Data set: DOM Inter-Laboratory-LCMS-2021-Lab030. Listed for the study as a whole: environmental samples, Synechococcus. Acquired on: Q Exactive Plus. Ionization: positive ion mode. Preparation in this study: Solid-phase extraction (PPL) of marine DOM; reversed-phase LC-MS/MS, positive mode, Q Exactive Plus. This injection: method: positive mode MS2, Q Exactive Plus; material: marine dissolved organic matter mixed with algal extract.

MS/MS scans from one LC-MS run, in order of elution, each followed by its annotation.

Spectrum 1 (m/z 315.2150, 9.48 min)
strong (>30%): 187.1471 [C14H19+] 237.1835 [C15H25O2+ (loss of C2H6O3)] 205.1576 [C14H21O+] 95.0849 [C7H11+] 121.1004 [C9H13+] 81.0694 [C6H9+] 67.0540 [C5H7+]
medium (5-30%): 109.1006 [C8H13+] 189.1627 [C14H21+] 251.1625 [C15H23O3+ (loss of C2H8O2)] 107.0849 [C8H11+] 131.0848 [C10H11+] 233.1521 [C15H21O2+ (loss of C2H10O3)] 207.1732 [C14H23O+] 119.0848 [C9H11+] 163.1472 [C12H19+] 145.1004 [C11H13+] 215.1418 [C15H19O+] 123.1161 [C9H15+] 111.0434 [C6H7O2+] 123.0797 [C8H11O+] 223.1678 [C14H23O2+ (loss of C3H8O3)]
ID: Likely formula C17H30O5 ([M+H]+, ion C17H31O5+). (p = 0.99)

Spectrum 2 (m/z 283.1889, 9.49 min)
strong (>30%): 251.1627 [C15H23O3+ (loss of CH4O)] 95.0850 [C7H11+] 205.1576 [C14H21O+ (loss of C2H6O3)] 111.0434 [C6H7O2+] 121.1005 [C9H13+] 187.1471 [C14H19+ (loss of C2H8O4)] 233.1522 [C15H21O2+ (loss of CH6O2)] 109.1006 [C8H13+] 135.0797 [C9H11O+] 81.0694 [C6H9+] 107.0849 [C8H11+] 283.1891 [C16H27O4+ (precursor)] 167.1057 [C10H15O2+] 163.1472 [C12H19+] 195.1006 [C11H15O3+ (loss of C5H12O)] 181.0849 [C10H13O3+] 71.0852 [C5H11+] 67.0540 [C5H7+] 131.0849 [C10H11+] 123.1161 [C9H15+] 93.0694 [C7H9+]
medium (5-30%): 223.1675 [C14H23O2+ (loss of C2H4O2)]
ID: The ion is C16H27O4+. (p = 0.99)

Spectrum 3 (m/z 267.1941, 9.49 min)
strong (>30%): 267.1941 [C16H27O3+ (precursor)] 193.1213 [C12H17O2+ (loss of C4H10O)] 235.1679 [C15H23O2+ (loss of CH4O)] 95.0850 [C7H11+]
medium (5-30%): 239.1990 [C15H27O2+ (loss of CO)] 85.0643 [C5H9O+] 81.0695 [C6H9+] 109.1006 [C8H13+] 189.1628 [C14H21+ (loss of C2H6O3)] 151.0746 [C9H11O2+] 133.1004 [C10H13+] 249.1837 [C16H25O2+ (loss of H2O)] 115.0384 [C5H7O3+] 57.0699 [C4H9+] 121.1005 [C9H13+] 147.1160 [C11H15+] 207.1733 [C14H23O+ (loss of C2H4O2)] 107.0849 [C8H11+] 119.0848 [C9H11+] 123.0797 [C8H11O+] 93.0694 [C7H9+] 235.1329
ID: The ion is C16H27O3+. (p = 1.00)

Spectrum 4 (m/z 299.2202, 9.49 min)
strong (>30%): 267.1939 [C16H27O3+ (loss of CH4O)] 239.1991 [C15H27O2+ (loss of C2H4O2)] 249.1837 [C16H25O2+ (loss of CH6O2)]
medium (5-30%): 95.0849 [C7H11+] 81.0694 [C6H9+] 109.1006 [C8H13+] 85.0643 [C5H9O+] 121.1005 [C9H13+] 107.0849 [C8H11+] 147.1160 [C11H15+] 133.1005 [C10H13+] 93.0693 [C7H9+] 119.0847 [C9H11+] 203.1782 [C15H23+ (loss of C2H8O4)] 83.0850 [C6H11+] 69.0695 [C5H9+] 135.1160 [C10H15+] 57.0698 [C4H9+] 149.1315 [C11H17+] 239.1439 211.1470 [C16H19+ (loss of CH12O4)] 235.1676 [C15H23O2+ (loss of C2H8O2)]
ID: The ion is C17H31O4+. (p = 1.00)

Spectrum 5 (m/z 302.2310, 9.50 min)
strong (>30%): 235.1679 [C15H23O2+ (loss of CH9NO2)]
medium (5-30%): 271.1889 [C15H27O4+ (loss of CH5N)] 207.1732 [C14H23O+ (loss of C2H9NO3)] 253.1783 [C15H25O3+ (loss of CH7NO)] 189.1627 [C14H21+] 267.1940 [C16H27O3+ (loss of H2O + NH3)] 217.1576 [C15H21O+ (loss of CH11NO3)] 285.2050 [C16H29O4+ (loss of NH3)] 115.0384 [C5H7O3+]
weak (<5%): 95.0850 [C7H11+] 199.1472 [C15H19+] 225.1833 [C14H25O2+ (loss of C2H7NO2)] 133.1005 [C10H13+] 109.1006 97.1007 72.0371 113.0956 151.1111
ID: The ion is C16H32NO4+. (p = 1.00)

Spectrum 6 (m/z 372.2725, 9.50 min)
strong (>30%): 305.2089 [C19H29O3+ (loss of CH9NO2)] 269.2655 287.1985 [C19H27O2+ (loss of CH11NO3)] 323.2203 [C19H31O4+ (loss of CH7NO)] 170.1167 [C9H16NO2+] 95.0849 [C7H11+] 277.2148 [C18H29O2+ (loss of C2H9NO3)]
medium (5-30%): 109.1005 [C8H13+] 207.1003 155.0694 [C8H11O3+] 123.0799 [C8H11O+] 337.2356 [C20H33O4+ (loss of H2O + NH3)] 107.0849 [C8H11+] 81.0695 [C6H9+] 133.1007 [C10H13+] 99.0435 [C5H7O2+] 121.1006 [C9H13+] 115.0383 [C5H7O3+] 259.2043 [C18H27O+] 125.0954 [C8H13O+] 83.0851 [C6H11+] 135.0797 [C9H11O+]
ID: The ion is C20H38NO5+. (p = 1.00)

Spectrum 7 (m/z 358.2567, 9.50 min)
strong (>30%): 291.1936 [C18H27O3+ (loss of CH9NO2)] 309.2042 [C18H29O4+ (loss of CH7NO)] 99.0435 [C5H7O2+] 109.1006 [C8H13+] 273.1834 [C18H25O2+ (loss of CH11NO3)] 95.0850 [C7H11+] 341.2321 284.2570 [C17H34NO2+ (loss of C2H2O3)] 263.1989 [C17H27O2+ (loss of C2H9NO3)]
medium (5-30%): 69.0696 [C5H9+] 130.0855 135.1160 [C10H15+] 81.0694 [C6H9+] 323.2227 121.1004 [C9H13+] 57.0699 [C4H9+] 133.1004 [C10H13+] 83.0850 [C6H11+] 107.0848 [C8H11+] 165.1263 [C11H17O+] 93.0694 [C7H9+] 147.1161 [C11H15+]
ID: The ion is C19H36NO5+. (p = 0.99)

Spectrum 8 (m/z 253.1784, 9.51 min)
strong (>30%): 235.1678 [C15H23O2+ (loss of H2O)] 221.1523 [C14H21O2+ (loss of CH4O)] 179.1420 [C12H19O+ (loss of C3H6O2)] 193.1577 [C13H21O+ (loss of C2H4O2)]
medium (5-30%): 95.0850 [C7H11+] 207.1732 [C14H23O+ (loss of CH2O2)] 81.0694 [C6H9+] 133.1005 [C10H13+] 109.1006 [C8H13+] 161.1315 [C12H17+ (loss of C3H8O3)] 189.1627 [C14H21+ (loss of CH2O2 + H2O)] 123.0797 [C8H11O+] 119.0849 [C9H11+] 203.1420 [C14H19O+ (loss of CH6O2)] 107.0849 [C8H11+] 137.0954 [C9H13O+] 151.1109 [C10H15O+] 175.1471 [C13H19+ (loss of C2H6O3)] 253.1790 [C15H25O3+ (precursor)] 93.0694 [C7H9+] 69.0696 [C5H9+] 121.1004 [C9H13+]
ID: The ion is C15H25O3+. (p = 1.00)
